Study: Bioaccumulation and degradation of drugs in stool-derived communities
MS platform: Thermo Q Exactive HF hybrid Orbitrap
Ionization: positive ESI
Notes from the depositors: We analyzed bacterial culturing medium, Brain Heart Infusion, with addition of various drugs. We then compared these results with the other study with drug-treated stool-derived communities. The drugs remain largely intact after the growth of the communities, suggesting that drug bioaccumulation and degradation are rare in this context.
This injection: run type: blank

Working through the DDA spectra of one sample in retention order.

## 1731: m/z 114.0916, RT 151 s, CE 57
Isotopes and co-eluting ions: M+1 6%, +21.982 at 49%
strong (>30%): 114.0916 [precursor]
medium (5-30%): 68.0501 [C4H6N+ (loss of C2H6O)] 69.0706 [C5H9+ (loss of CH3NO)] 79.0548 [C6H7+ (loss of H2O + NH3)] 86.0606 [C4H8NO+ (loss of C2H4)] 96.0806 [C6H10N+ (loss of H2O)] 99.9217
Interpretation: Composition C6H12NO+; not identified further.

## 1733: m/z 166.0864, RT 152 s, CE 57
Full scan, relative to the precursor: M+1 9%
strong (>30%): 120.0810 [C8H10N+ (loss of CH2O2)]
medium (5-30%): 95.0495 [C6H7O+ (loss of C3H5NO)] 103.0546 [C8H7+ (loss of CH5NO2)] 124.0871
weak (<5%): 79.0547 [C6H7+ (loss of C3H5NO2)] 91.0546 [C7H7+ (loss of C2H5NO2)] 93.0704 [C7H9+ (loss of C2H3NO2)] 104.0426 131.0491 166.0844
Interpretation: C9H11NO2, seen as [M+H]+. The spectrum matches Phenylalanine, NC(Cc1ccccc1)C(=O)O (MSI level 2). Class: Carboxylic acids and derivatives.

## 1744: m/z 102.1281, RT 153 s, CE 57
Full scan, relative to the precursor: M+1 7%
strong (>30%): 60.0814 [C3H10N+ (loss of C3H6)] 102.1282 [precursor]
medium (5-30%): 56.0501 58.0658 [C3H8N+ (loss of C3H8)] 60.0449 84.0813 93.9108
weak (<5%): 61.8857 74.9517
Interpretation: Composition C6H16N+; not identified further. Class: Organonitrogen compounds.

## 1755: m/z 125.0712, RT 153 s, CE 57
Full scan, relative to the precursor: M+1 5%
strong (>30%): 84.0449 [C4H6NO+ (loss of C2H3N)] 125.0712 [precursor]
medium (5-30%): 107.0609 [C6H7N2+ (loss of H2O)]
Interpretation: Composition C6H9N2O+; not identified further.

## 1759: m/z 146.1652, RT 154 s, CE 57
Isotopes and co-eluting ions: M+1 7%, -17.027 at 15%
strong (>30%): 72.0813 [C4H10N+ from *CCCCN]
medium (5-30%): 58.0657 [C3H8N+ (loss of C4H12N2)] 70.0344 84.0816 86.0131 87.0446 112.1124 129.1384 [C7H17N2+ (loss of NH3)]
Interpretation: Neutral formula C7H19N3 ([M+H]+); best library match spermidine, SMILES NCCCCNCCCN. Belongs to Organonitrogen compounds.

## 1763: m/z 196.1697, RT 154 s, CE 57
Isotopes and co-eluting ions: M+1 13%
strong (>30%): 196.1698 [precursor]
medium (5-30%): 55.0549 [C4H7+] 67.0548 [C5H7+] 81.0705 [C6H9+]
weak (<5%): 69.0704 [C5H9+] 79.0548 [C6H7+] 84.0449 [C4H6NO+] 91.0546 [C7H7+] 93.0705 [C7H9+] 95.0860 [C7H11+]
Interpretation: Likely formula C12H21NO ([M+H]+, ion C12H22NO+).
Candidates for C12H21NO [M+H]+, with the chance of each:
- 0.16 5-[(E)-oct-1-enyl]pyrrolidin-2-one, CCCCCCC=CC1CCC(=O)N1
- 0.84 not listed

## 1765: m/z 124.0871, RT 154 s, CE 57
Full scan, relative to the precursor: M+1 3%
strong (>30%): 124.0872 [precursor]
medium (5-30%): 83.0609 [C4H7N2+ (loss of C2H3N)]
weak (<5%): 66.0344 [C4H4N+ (loss of C2H6N2)] 77.0821 96.0450 107.0605 [C6H7N2+ (loss of NH3)]
Interpretation: Composition C6H10N3+; not identified further.

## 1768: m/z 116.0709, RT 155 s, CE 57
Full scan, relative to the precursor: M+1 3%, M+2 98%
strong (>30%): 70.0657 [C4H8N+ (loss of CH2O2)]
medium (5-30%): 116.0706 [precursor]
weak (<5%): 58.9300 74.0971
Interpretation: Composition C5H10NO2+; not identified further. Class: Carboxylic acids and derivatives.
Candidates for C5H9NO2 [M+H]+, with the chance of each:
- 0.36 Proline, O=C(O)C1CCCN1
- 0.64 not listed
